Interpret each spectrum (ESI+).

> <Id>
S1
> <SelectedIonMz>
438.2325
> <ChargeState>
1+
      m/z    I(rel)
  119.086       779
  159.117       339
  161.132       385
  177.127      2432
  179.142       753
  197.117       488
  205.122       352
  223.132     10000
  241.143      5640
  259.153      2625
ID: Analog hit: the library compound | CC1=C(COC2OC(CO)C(O)C(O)C2O)C(C(CO)C(=O)O)CC1 | [M+NH4]+ | delta +58.0419 | +C3H6O. So [M+NH4]+ of C19H32O10. The scaffold is a hypothesis. Observed at 170 s.
Annotated peaks: 119.086 = C9H11+ | 177.127 = C12H17O+ | 179.142 = C12H19O+ | 205.122 = C13H17O2+ | 223.132 = C13H19O3+ | 241.143 = C13H21O4+

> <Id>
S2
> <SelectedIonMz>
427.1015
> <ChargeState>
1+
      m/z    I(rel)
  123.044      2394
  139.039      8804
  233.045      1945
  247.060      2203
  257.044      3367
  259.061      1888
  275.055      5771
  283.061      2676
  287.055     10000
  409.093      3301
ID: The ion is C22H19O9+. Observed at 210 s.
Annotated peaks: 123.044 = C7H7O2+ | 139.039 = C7H7O3+ | 233.045 = C12H9O5+ | 247.060 = C13H11O5+ | 257.044 = C14H9O5+ | 259.061 = C14H11O5+ | 275.055 = C14H11O6+ | 283.061 = C16H11O5+ | 287.055 = C15H11O6+ | 409.093 = C22H17O8+ (loss of H2O)

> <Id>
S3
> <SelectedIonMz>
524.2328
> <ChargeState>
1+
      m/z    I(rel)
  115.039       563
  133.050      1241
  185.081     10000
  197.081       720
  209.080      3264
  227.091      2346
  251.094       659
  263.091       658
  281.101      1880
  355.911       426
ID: C22H38NO13+; most likely C22H34O13 as [M+NH4]+. No structure assigned. Observed at 220 s.
Annotated peaks: 115.039 = C5H7O3+ | 133.050 = C5H9O4+ | 185.081 = C9H13O4+ | 197.081 = C10H13O4+ | 227.091 = C11H15O5+ | 263.091 = C14H15O5+ | 281.101 = C14H17O6+

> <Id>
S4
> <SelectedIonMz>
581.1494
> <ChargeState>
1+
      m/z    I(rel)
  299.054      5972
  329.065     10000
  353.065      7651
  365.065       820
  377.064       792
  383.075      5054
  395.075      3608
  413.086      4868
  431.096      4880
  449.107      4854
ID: The ion is C26H29O15+. Class: Flavonoids. Observed at 240 s.
Annotated peaks: 299.054 = C16H11O6+ | 329.065 = C17H13O7+ | 353.065 = C19H13O7+ | 383.075 = C20H15O8+ | 413.086 = C21H17O9+ | 431.096 = C21H19O10+ | 449.107 = C21H21O11+

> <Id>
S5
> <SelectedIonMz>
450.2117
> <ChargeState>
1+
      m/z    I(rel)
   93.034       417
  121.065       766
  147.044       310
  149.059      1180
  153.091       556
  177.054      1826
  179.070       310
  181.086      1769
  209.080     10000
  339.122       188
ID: C23H32NO8+; most likely C23H28O8 as [M+NH4]+. No structure assigned. Observed at 244 s.
Annotated peaks: 93.034 = C6H5O+ | 121.065 = C8H9O+ | 149.059 = C9H9O2+ | 153.091 = C9H13O2+ | 177.054 = C10H9O3+ | 181.086 = C10H13O3+ | 209.080 = C11H13O4+

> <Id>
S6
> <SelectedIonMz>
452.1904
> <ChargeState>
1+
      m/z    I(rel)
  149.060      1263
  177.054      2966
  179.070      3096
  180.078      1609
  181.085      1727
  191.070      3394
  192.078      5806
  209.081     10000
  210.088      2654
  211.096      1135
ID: C22H30NO9+; most likely C22H26O9 as [M+NH4]+. No structure assigned. Observed at 246 s.
Annotated peaks: 149.060 = C9H9O2+ | 177.054 = C10H9O3+ | 179.070 = C10H11O3+ | 180.078 = C10H12O3+• | 181.085 = C10H13O3+ | 191.070 = C11H11O3+ | 192.078 = C11H12O3+• | 209.081 = C11H13O4+ | 210.088 = C11H14O4+• | 211.096 = C11H15O4+

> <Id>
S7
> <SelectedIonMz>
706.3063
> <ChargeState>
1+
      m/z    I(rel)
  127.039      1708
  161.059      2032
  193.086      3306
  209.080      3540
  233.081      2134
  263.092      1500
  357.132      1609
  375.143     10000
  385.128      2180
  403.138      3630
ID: C35H48NO14+; most likely C35H44O14 as [M+NH4]+. No structure assigned. Observed at 251 s.
Annotated peaks: 127.039 = C6H7O3+ | 161.059 = C10H9O2+ | 193.086 = C11H13O3+ | 209.080 = C11H13O4+ | 233.081 = C13H13O4+ | 263.092 = C14H15O5+ | 357.132 = C20H21O6+ | 375.143 = C20H23O7+ | 385.128 = C21H21O7+ | 403.138 = C21H23O8+

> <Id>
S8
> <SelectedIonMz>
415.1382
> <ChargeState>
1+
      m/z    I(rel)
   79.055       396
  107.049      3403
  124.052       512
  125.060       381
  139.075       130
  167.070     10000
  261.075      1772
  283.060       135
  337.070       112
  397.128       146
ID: Tentative composition C22H23O8+. Another ion of the same compound would help confirm this. Observed at 252 s.
Annotated peaks: 107.049 = C7H7O+ | 167.070 = C9H11O3+ | 261.075 = C14H13O5+

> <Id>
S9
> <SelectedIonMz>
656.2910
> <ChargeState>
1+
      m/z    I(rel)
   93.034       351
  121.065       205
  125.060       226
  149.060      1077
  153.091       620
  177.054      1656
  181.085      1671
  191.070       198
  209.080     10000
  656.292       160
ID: The ion is C31H46NO14+. Observed at 256 s.
Annotated peaks: 149.060 = C9H9O2+ | 153.091 = C9H13O2+ | 177.054 = C10H9O3+ | 181.085 = C10H13O3+ | 209.080 = C11H13O4+ | 656.292 = C31H46NO14+ (precursor)

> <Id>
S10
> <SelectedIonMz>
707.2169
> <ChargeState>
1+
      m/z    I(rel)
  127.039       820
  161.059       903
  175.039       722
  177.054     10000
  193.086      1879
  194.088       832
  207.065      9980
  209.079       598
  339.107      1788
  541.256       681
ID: The ion is C33H39O17+. Class: Cinnamic acids and derivatives. Observed at 264 s.
Annotated peaks: 127.039 = C6H7O3+ | 161.059 = C10H9O2+ | 175.039 = C10H7O3+ | 177.054 = C10H9O3+ | 193.086 = C11H13O3+ | 207.065 = C11H11O4+ | 339.107 = C16H19O8+
Possible structures for C33H40O18 [M+H-H2O]+ (probability): 2-Feruloyl-1-sinapoylgentiobiose, COc1cc(C=CC(=O)OC2C(OC(=O)C=Cc3cc(OC)c(O)c(OC)c3)OC(COC3OC(CO)C(O)C(O)C3O)C(O)C2O)ccc1O: 8% | COc1cc(C=CC(=O)OC2C(O)C(CO)OC(OC3(CO)OC(COC(=O)C=Cc4cc(OC)c(O)c(OC)c4)C(O)C3O)C2O)ccc1O: 6% | COc1cc(C=CC(=O)OCC2OC(CO)(OC3OC(CO)C(O)C(OC(=O)C=Cc4cc(OC)c(O)c(OC)c4)C3O)C(O)C2O)ccc1O: 5% | Arillanin A, COc1cc(C=CC(=O)OC2C(O)C(CO)OC2(CO)OC2OC(COC(=O)C=Cc3cc(OC)c(O)c(OC)c3)C(O)C(O)C2O)ccc1O: 3% | not listed: 78%

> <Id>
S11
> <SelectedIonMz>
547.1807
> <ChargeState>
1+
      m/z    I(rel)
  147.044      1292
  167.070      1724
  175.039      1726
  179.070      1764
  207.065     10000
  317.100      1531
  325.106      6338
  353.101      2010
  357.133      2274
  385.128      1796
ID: The ion is C27H31O12+. Observed at 265 s.
Annotated peaks: 147.044 = C9H7O2+ | 167.070 = C9H11O3+ | 175.039 = C10H7O3+ | 179.070 = C10H11O3+ | 207.065 = C11H11O4+ | 325.106 = C19H17O5+ | 353.101 = C20H17O6+ | 357.133 = C20H21O6+ | 385.128 = C21H21O7+

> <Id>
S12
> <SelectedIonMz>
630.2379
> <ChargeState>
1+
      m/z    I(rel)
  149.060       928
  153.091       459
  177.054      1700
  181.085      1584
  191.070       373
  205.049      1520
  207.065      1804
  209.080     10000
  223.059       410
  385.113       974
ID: C28H40NO15+; most likely C28H36O15 as [M+NH4]+. No structure assigned. Observed at 268 s.
Annotated peaks: 149.060 = C9H9O2+ | 153.091 = C9H13O2+ | 177.054 = C10H9O3+ | 181.085 = C10H13O3+ | 205.049 = C11H9O4+ | 207.065 = C11H11O4+ | 209.080 = C11H13O4+ | 223.059 = C11H11O5+ | 385.113 = C17H21O10+

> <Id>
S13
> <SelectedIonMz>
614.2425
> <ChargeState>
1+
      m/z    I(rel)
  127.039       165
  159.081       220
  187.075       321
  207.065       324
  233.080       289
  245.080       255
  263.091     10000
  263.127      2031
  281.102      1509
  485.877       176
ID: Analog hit: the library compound | COc1cc(C2c3cc(OC)c(OC4OC(CO)C(O)C(O)C4O)c(OC)c3CC(CO)C2CO)cc(OC)c1O | [M+NH4]+ | delta +13.9793 | +O -H2. So [M+NH4]+ of C28H36O14. Treat the relationship as a lead only. Observed at 269 s.
Annotated peaks: 159.081 = C11H11O+ | 187.075 = C12H11O2+ | 207.065 = C11H11O4+ | 233.080 = C13H13O4+ | 245.080 = C14H13O4+ | 263.091 = C14H15O5+ | 281.102 = C14H17O6+

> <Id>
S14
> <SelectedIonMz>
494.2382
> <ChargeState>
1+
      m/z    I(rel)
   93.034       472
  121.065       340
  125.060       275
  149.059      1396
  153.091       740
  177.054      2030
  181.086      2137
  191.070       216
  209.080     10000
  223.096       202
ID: C25H36NO9+; most likely C25H32O9 as [M+NH4]+. No structure assigned. Observed at 271 s.
Annotated peaks: 93.034 = C6H5O+ | 149.059 = C9H9O2+ | 153.091 = C9H13O2+ | 177.054 = C10H9O3+ | 181.086 = C10H13O3+ | 209.080 = C11H13O4+
Possible structures for C25H32O9 [M+NH4]+ (probability): COc1cc(C(OC(C)=O)C(C)Oc2c(OC)cc(C=CCO)cc2OC)cc(OC)c1OC: 12% | not listed: 88%

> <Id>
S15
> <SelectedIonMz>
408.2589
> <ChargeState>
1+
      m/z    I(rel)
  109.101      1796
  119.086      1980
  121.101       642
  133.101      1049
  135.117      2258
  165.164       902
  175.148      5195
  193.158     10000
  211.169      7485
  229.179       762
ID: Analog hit: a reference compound | CC(=O)CCC1=C(C)C(OC2OC(CO)C(O)C(O)C2O)C(O)CC1(C)C | [M+NH4]+ | delta +2.0157 | +H2. Ion C19H38NO8+, neutral C19H34O8. Treat the relationship as a lead only. Observed at 271 s.
Annotated peaks: 109.101 = C8H13+ | 119.086 = C9H11+ | 121.101 = C9H13+ | 133.101 = C10H13+ | 135.117 = C10H15+ | 165.164 = C12H21+ | 175.148 = C13H19+ | 193.158 = C13H21O+ | 211.169 = C13H23O2+ | 229.179 = C13H25O3+

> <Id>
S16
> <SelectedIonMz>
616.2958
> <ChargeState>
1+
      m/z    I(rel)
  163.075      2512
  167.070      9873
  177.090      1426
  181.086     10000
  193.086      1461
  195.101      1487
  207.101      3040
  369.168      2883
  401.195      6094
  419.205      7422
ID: C29H46NO13+; most likely C29H42O13 as [M+NH4]+. No structure assigned. Class: Lignan glycosides. Observed at 279 s.
Annotated peaks: 163.075 = C10H11O2+ | 167.070 = C9H11O3+ | 177.090 = C11H13O2+ | 181.086 = C10H13O3+ | 193.086 = C11H13O3+ | 207.101 = C12H15O3+ | 419.205 = C23H31O7+

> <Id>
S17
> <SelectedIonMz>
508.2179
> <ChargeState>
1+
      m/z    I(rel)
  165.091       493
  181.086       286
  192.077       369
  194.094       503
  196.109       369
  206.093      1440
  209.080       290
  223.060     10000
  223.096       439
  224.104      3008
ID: C25H34NO10+; most likely C25H30O10 as [M+NH4]+. No structure assigned. Observed at 282 s.
Annotated peaks: 165.091 = C10H13O2+ | 206.093 = C12H14O3+• | 223.060 = C11H11O5+ | 223.096 = C12H15O4+ | 224.104 = C12H16O4+•

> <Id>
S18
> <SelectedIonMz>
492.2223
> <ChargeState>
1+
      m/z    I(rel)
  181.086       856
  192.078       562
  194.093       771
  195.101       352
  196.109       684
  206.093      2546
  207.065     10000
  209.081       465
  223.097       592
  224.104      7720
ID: C25H34NO9+; most likely C25H30O9 as [M+NH4]+. No structure assigned. Observed at 287 s.
Annotated peaks: 181.086 = C10H13O3+ | 206.093 = C12H14O3+• | 207.065 = C11H11O4+ | 209.081 = C11H13O4+ | 223.097 = C12H15O4+ | 224.104 = C12H16O4+•
Possible structures for C25H30O9 [M+NH4]+ (probability): COc1cc(C(OC(C)=O)C(C)Oc2c(OC)cc(C=CC=O)cc2OC)cc(OC)c1OC (in silico): 19% | not listed: 81%

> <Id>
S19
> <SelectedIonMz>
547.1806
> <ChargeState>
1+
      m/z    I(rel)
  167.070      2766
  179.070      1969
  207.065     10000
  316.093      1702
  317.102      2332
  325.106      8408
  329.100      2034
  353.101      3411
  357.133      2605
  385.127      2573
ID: The ion is C27H31O12+. Observed at 296 s.
Annotated peaks: 167.070 = C9H11O3+ | 179.070 = C10H11O3+ | 207.065 = C11H11O4+ | 316.093 = C17H16O6+• | 317.102 = C17H17O6+ | 325.106 = C19H17O5+ | 353.101 = C20H17O6+ | 357.133 = C20H21O6+ | 385.127 = C21H21O7+

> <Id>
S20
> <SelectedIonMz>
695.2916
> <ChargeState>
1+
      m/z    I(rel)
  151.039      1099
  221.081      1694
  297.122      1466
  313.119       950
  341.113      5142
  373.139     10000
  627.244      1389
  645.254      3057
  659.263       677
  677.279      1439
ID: C35H43N4O11+; most likely C35H42N4O11 as [M+H]+. No structure assigned. Class: Tetrapyrroles and derivatives. Observed at 298 s.
Annotated peaks: 151.039 = C8H7O3+ | 221.081 = C12H13O4+ | 297.122 = C17H17N2O3+ | 313.119 = C17H17N2O4+ | 341.113 = C18H17N2O5+ | 373.139 = C19H21N2O6+ | 627.244 = C34H35N4O8+ (loss of CH8O3) | 645.254 = C34H37N4O9+ (loss of CH6O2)
Possible structures for C35H42N4O11 [M+H]+ (probability): COC(=O)C1C(=O)c2c([nH]c(Cc3[nH]c(C(=O)O)c(C)c3CCO)c2C)C1c1[nH]c(CC2NC(=O)C(C(O)CO)=C2C)c(C)c1CCC(=O)O (in silico): 7% | COC(=O)C1(O)C(=O)c2c([nH]c(Cc3[nH]c(C=O)c(C)c3CCO)c2C)C1c1[nH]c(CC2NC(=O)C(C(O)CO)=C2C)c(C)c1CCC(=O)O (in silico): 4% | not listed: 89%

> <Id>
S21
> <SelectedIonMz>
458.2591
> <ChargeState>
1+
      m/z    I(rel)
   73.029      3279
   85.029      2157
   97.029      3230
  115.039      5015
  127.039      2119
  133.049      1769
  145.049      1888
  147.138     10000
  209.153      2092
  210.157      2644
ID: C19H40NO11+; most likely C19H36O11 as [M+NH4]+. No structure assigned. Observed at 300 s.
Annotated peaks: 73.029 = C3H5O2+ | 85.029 = C4H5O2+ | 97.029 = C5H5O2+ | 115.039 = C5H7O3+ | 127.039 = C6H7O3+ | 133.049 = C5H9O4+ | 145.049 = C6H9O4+ | 147.138 = C8H19O2+ | 209.153 = C13H21O2+
Possible structures for C19H36O11 [M+NH4]+ (probability): CCCCCCOCCOC1OC(COC2OCC(O)C(O)C2O)C(O)C(O)C1O (in silico): 10% | not listed: 90%

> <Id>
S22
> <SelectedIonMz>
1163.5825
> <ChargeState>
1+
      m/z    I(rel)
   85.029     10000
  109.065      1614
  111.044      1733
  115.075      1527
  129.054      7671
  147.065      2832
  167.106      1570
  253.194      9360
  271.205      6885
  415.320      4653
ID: The ion is C56H91O25+. Class: Steroids and steroid derivatives. Observed at 302 s.
Annotated peaks: 85.029 = C4H5O2+ | 109.065 = C7H9O+ | 111.044 = C6H7O2+ | 115.075 = C6H11O2+ | 129.054 = C6H9O3+ | 147.065 = C6H11O4+ | 167.106 = C10H15O2+ | 253.194 = C19H25+ | 271.205 = C19H27O+ | 415.320 = C27H43O3+

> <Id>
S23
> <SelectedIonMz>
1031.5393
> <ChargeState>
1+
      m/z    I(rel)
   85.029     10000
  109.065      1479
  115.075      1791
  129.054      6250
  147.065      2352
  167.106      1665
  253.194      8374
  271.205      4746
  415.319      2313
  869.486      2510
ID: The ion is C51H83O21+. Class: Steroids and steroid derivatives. Observed at 303 s.
Annotated peaks: 85.029 = C4H5O2+ | 109.065 = C7H9O+ | 115.075 = C6H11O2+ | 129.054 = C6H9O3+ | 147.065 = C6H11O4+ | 167.106 = C10H15O2+ | 253.194 = C19H25+ | 271.205 = C19H27O+ | 415.319 = C27H43O3+
Possible structures (probability): Protodioscin, CC(CCC1(O)OC2CC3C4CC=C5CC(OC6OC(CO)C(OC7OC(C)C(O)C(O)C7O)C(O)C6OC6OC(C)C(O)C(O)C6O)CCC5(C)C4CCC3(C)C2C1C)COC1OC(CO)C(O)C(O)C1O as [M+H-H2O]+: 29% | Pseudoprotodioscin, CC1=C(CCC(C)COC2OC(CO)C(O)C(O)C2O)OC2CC3C4CC=C5CC(OC6OC(CO)C(OC7OC(C)C(O)C(O)C7O)C(O)C6OC6OC(C)C(O)C(O)C6O)CCC5(C)C4CCC3(C)C12 as [M+H]+: 6% | CC(CCC1(O)OC2CC3C4CC=C5CC(OC6OC(CO)C(O)C(OC7OC(C)C(O)C(O)C7O)C6OC6OC(C)C(O)C(O)C6O)CCC5(C)C4CCC3(C)C2C1C)COC1OC(CO)C(O)C(O)C1O as [M+H-H2O]+: 4% | not listed: 61%

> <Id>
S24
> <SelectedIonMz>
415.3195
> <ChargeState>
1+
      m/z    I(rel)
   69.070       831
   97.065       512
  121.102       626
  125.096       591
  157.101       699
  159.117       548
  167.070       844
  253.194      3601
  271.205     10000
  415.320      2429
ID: [M+H]+ of diosgenin (C27H42O3); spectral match. CC1CCC2(OC1)OC1CC3C4CC=C5CC(O)CCC5(C)C4CCC3(C)C1C2C. Belongs to Lipids and lipid-like molecules > Prenol lipids. May be an in-source fragment of S22. Observed at 303 s.
Annotated peaks: 121.102 = C9H13+ | 125.096 = C8H13O+ | 157.101 = C12H13+ | 159.117 = C12H15+ | 253.194 = C19H25+ | 271.205 = C19H27O+ | 415.320 = C27H43O3+ (precursor)

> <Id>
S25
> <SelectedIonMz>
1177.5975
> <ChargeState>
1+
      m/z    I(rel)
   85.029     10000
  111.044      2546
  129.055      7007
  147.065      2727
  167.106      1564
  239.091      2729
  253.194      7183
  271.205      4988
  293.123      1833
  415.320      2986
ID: The ion is C57H93O25+. Class: Steroids and steroid derivatives. Observed at 304 s.
Annotated peaks: 85.029 = C4H5O2+ | 111.044 = C6H7O2+ | 129.055 = C6H9O3+ | 147.065 = C6H11O4+ | 167.106 = C10H15O2+ | 239.091 = C12H15O5+ | 253.194 = C19H25+ | 271.205 = C19H27O+ | 293.123 = C12H21O8+ | 415.320 = C27H43O3+

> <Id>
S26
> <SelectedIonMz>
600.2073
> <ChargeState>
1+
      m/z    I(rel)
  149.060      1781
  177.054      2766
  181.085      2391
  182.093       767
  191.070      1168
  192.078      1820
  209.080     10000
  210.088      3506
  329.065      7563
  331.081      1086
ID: C30H34NO12+; most likely C30H30O12 as [M+NH4]+. No structure assigned. Observed at 305 s.
Annotated peaks: 149.060 = C9H9O2+ | 177.054 = C10H9O3+ | 181.085 = C10H13O3+ | 191.070 = C11H11O3+ | 192.078 = C11H12O3+• | 209.080 = C11H13O4+ | 210.088 = C11H14O4+• | 329.065 = C17H13O7+ | 331.081 = C17H15O7+
Possible structures for C30H30O12 [M+NH4]+ (probability): COc1cc(C(OC)C(COC(C)=O)Oc2c(OC)cc(-c3cc(=O)c4c(O)cc(O)cc4o3)cc2OC)ccc1O: 11% | not listed: 89%

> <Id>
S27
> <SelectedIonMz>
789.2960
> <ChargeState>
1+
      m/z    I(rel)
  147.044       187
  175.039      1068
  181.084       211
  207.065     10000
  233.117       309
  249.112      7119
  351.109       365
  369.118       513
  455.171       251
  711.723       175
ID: The ion is C39H49O17+. Class: Lignan glycosides. Observed at 315 s.
Annotated peaks: 175.039 = C10H7O3+ | 207.065 = C11H11O4+ | 249.112 = C14H17O4+ | 369.118 = C17H21O9+

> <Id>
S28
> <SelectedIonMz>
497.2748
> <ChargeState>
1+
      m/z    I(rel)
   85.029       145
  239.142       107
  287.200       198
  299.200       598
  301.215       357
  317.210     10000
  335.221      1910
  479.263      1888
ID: The ion is C26H41O9+. Observed at 315 s.
Annotated peaks: 299.200 = C20H27O2+ | 317.210 = C20H29O3+ | 335.221 = C20H31O4+ | 479.263 = C26H39O8+ (loss of H2O)

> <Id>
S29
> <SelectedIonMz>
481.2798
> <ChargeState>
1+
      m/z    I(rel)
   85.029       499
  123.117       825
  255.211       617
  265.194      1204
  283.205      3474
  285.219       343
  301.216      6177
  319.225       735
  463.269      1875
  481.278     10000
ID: The ion is C26H41O8+. Observed at 322 s.
Annotated peaks: 85.029 = C4H5O2+ | 123.117 = C9H15+ | 255.211 = C19H27+ | 283.205 = C20H27O+ | 301.216 = C20H29O2+ | 319.225 = C20H31O3+ | 463.269 = C26H39O7+ (loss of H2O) | 481.278 = C26H41O8+ (precursor)

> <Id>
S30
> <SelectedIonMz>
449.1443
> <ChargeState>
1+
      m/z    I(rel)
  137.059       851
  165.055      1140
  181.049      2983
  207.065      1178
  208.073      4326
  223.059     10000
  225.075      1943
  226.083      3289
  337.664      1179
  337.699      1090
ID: C22H25O10+; most likely C22H24O10 as [M+H]+. No structure assigned. Class: Organooxygen compounds. Observed at 328 s.
Annotated peaks: 137.059 = C8H9O2+ | 165.055 = C9H9O3+ | 181.049 = C9H9O4+ | 207.065 = C11H11O4+ | 208.073 = C11H12O4+• | 223.059 = C11H11O5+ | 225.075 = C11H13O5+ | 226.083 = C11H14O5+•
Possible structures for C22H24O10 [M+H]+ (probability): COc1cc(C(=O)C(CO)Oc2c(OC)cc(C=CC(=O)O)cc2OC)cc(OC)c1O (in silico): 15% | not listed: 85%

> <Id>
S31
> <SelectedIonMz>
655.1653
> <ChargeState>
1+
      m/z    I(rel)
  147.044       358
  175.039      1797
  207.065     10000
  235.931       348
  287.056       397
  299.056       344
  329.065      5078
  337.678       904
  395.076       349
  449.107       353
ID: C32H31O15+; most likely C32H30O15 as [M+H]+. No structure assigned. Class: Flavonoids. Observed at 329 s.
Annotated peaks: 175.039 = C10H7O3+ | 207.065 = C11H11O4+ | 329.065 = C17H13O7+
Possible structures for C32H30O15 [M+H]+ (probability): COc1cc(C=CC(=O)OC2C(c3c(O)cc4oc(-c5ccc(O)c(O)c5)cc(=O)c4c3O)OC(CO)C(O)C2O)cc(OC)c1O (in silico): 16% | COc1cc(C=CC(=O)Oc2cc3oc(-c4ccc(O)c(O)c4)cc(=O)c3c(O)c2C2OC(CO)C(O)C(O)C2O)cc(OC)c1O (in silico): 5% | not listed: 79%

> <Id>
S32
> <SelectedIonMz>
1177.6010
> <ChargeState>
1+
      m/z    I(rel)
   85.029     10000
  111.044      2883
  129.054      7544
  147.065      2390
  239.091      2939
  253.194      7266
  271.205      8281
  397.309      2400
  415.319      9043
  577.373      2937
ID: The ion is C57H93O25+. Class: Steroids and steroid derivatives. Observed at 340 s.
Annotated peaks: 85.029 = C4H5O2+ | 111.044 = C6H7O2+ | 129.054 = C6H9O3+ | 147.065 = C6H11O4+ | 239.091 = C12H15O5+ | 253.194 = C19H25+ | 271.205 = C19H27O+ | 397.309 = C27H41O2+ | 415.319 = C27H43O3+

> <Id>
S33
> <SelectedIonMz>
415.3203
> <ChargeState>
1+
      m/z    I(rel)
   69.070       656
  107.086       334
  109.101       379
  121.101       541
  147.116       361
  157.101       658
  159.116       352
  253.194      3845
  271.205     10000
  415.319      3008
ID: [M+H]+ of diosgenin (C27H42O3); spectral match. C12CC3OC4(CCC(C)CO4)C(C)C3C1(C)CCC1C2CC=C2CC(O)CCC21C. Class: Lipids and lipid-like molecules > Prenol lipids. Co-elutes with S32, which gives this ion as a fragment: possibly formed in the source. Observed at 340 s.
Annotated peaks: 107.086 = C8H11+ | 109.101 = C8H13+ | 121.101 = C9H13+ | 147.116 = C11H15+ | 157.101 = C12H13+ | 159.116 = C12H15+ | 253.194 = C19H25+ | 271.205 = C19H27O+ | 415.319 = C27H43O3+ (precursor)

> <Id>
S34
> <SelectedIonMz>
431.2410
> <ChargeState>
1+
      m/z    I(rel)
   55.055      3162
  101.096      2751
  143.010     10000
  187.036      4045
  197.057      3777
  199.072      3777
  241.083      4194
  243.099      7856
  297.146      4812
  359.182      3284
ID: Level 3: related to the [M+H]+ ion of a known compound, CCCCOCCOP(=O)(OCCOCCCC)OCCOCCC(C)O, with +O (+15.9949 Da). Likely C18H39O9P, observed as [M+H]+. Probably an extra oxygen (hydroxylated or oxidized form); the site is not known. The formula is firmer than the structure. Observed at 347 s.
Annotated peaks: 55.055 = C4H7+ | 101.096 = C6H13O+ | 143.010 = C2H8O5P+ | 187.036 = C4H12O6P+ | 197.057 = C6H14O5P+ | 199.072 = C6H16O5P+ | 241.083 = C8H18O6P+ | 243.099 = C8H20O6P+ | 297.146 = C12H26O6P+ | 359.182 = C14H32O8P+ (loss of C4H8O)

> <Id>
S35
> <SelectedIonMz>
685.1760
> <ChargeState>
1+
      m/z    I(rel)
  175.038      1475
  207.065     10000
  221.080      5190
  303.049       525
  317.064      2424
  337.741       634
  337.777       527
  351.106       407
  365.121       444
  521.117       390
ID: C33H33O16+; most likely C33H32O16 as [M+H]+. No structure assigned. Class: Flavonoids. Observed at 350 s.
Annotated peaks: 175.038 = C10H7O3+ | 207.065 = C11H11O4+ | 221.080 = C12H13O4+ | 303.049 = C15H11O7+
Possible structures for C33H32O16 [M+H]+ (probability): COc1cc(-c2oc3cc(O)cc(O)c3c(=O)c2OC2OC(COC(=O)C=Cc3cc(OC)c(O)c(OC)c3)C(O)C(O)C2O)ccc1O (in silico): 16% | not listed: 84%

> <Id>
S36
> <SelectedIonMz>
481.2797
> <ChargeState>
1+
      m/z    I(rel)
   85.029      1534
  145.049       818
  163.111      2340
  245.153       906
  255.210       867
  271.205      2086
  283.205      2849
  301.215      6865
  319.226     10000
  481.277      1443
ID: The ion is C26H41O8+. Observed at 351 s.
Annotated peaks: 85.029 = C4H5O2+ | 145.049 = C6H9O4+ | 163.111 = C11H15O+ | 245.153 = C16H21O2+ | 255.210 = C19H27+ | 271.205 = C19H27O+ | 283.205 = C20H27O+ | 301.215 = C20H29O2+ | 319.226 = C20H31O3+ | 481.277 = C26H41O8+ (precursor)

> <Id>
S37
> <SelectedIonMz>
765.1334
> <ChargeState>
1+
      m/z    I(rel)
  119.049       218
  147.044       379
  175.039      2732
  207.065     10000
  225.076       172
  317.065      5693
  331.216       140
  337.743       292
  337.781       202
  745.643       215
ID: The ion is C33H33O19S+. Observed at 351 s.
Annotated peaks: 175.039 = C10H7O3+ | 207.065 = C11H11O4+

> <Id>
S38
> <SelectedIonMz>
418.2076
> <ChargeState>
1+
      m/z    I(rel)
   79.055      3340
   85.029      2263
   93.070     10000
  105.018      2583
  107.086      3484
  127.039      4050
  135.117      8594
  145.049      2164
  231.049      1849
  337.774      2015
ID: C19H32NO9+; most likely C19H28O9 as [M+NH4]+. No structure assigned. Class: Prenol lipids. Observed at 359 s.
Annotated peaks: 79.055 = C6H7+ | 85.029 = C4H5O2+ | 93.070 = C7H9+ | 105.018 = C3H5O4+ | 107.086 = C8H11+ | 127.039 = C6H7O3+ | 135.117 = C10H15+ | 145.049 = C6H9O4+ | 231.049 = C9H11O7+

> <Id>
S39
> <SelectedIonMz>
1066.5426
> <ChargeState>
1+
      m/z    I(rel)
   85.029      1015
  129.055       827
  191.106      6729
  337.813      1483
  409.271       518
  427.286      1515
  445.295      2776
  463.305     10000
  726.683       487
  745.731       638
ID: C50H84NO23+; most likely C50H80O23 as [M+NH4]+. No structure assigned. Class: Steroids and steroid derivatives. Observed at 388 s.
Annotated peaks: 85.029 = C4H5O2+ | 129.055 = C6H9O3+ | 191.106 = C12H15O2+ | 427.286 = C27H39O4+ | 445.295 = C27H41O5+ | 463.305 = C27H43O6+

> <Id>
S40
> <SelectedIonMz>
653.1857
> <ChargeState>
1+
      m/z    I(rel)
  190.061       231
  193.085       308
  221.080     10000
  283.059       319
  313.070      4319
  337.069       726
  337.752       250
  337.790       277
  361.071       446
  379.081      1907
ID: C33H33O14+; most likely C33H32O14 as [M+H]+. No structure assigned. Class: Flavonoids. Observed at 405 s.
Annotated peaks: 221.080 = C12H13O4+ | 313.070 = C17H13O6+ | 337.069 = C19H13O6+ | 361.071 = C21H13O6+ | 379.081 = C21H15O7+
Possible structures for C33H32O14 [M+H]+ (probability): COc1cc(C=CC(=O)OCC2OC(c3c(O)cc4oc(-c5ccc(O)cc5)cc(=O)c4c3O)C(O)C(O)C2O)cc(OC)c1OC (in silico): 13% | not listed: 87%

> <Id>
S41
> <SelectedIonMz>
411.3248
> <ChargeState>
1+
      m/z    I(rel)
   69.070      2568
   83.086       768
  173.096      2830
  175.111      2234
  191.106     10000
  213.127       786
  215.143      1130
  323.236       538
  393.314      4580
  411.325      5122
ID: The ion is C28H43O2+. Class: Steroids and steroid derivatives. Observed at 461 s.
Annotated peaks: 69.070 = C5H9+ | 83.086 = C6H11+ | 173.096 = C12H13O+ | 175.111 = C12H15O+ | 191.106 = C12H15O2+ | 213.127 = C15H17O+ | 215.143 = C15H19O+ | 323.236 = C23H31O+ (loss of C5H12O) | 393.314 = C28H41O+ (loss of H2O) | 411.325 = C28H43O2+ (precursor)
Possible structures (probability): C=C(CCC(C)C1CCC2C3=C(CCC21C)C1(C)CCC(O)CC1=CC3=O)C(C)C as [M+H]+ (in silico): 10% | Ergosterol peroxide, CC(C)C(C)C=CC(C)C1CCC2C1(C)CCC1C23C=CC2(CC(O)CCC12C)OO3 as [M+H-H2O]+: 4% | not listed: 86%

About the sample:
Organism or sample type: Phoenix dactylifera
MS platform: Orbitrap Fusion
Setting: botanical garden, adult live plants
Material: stem
Project: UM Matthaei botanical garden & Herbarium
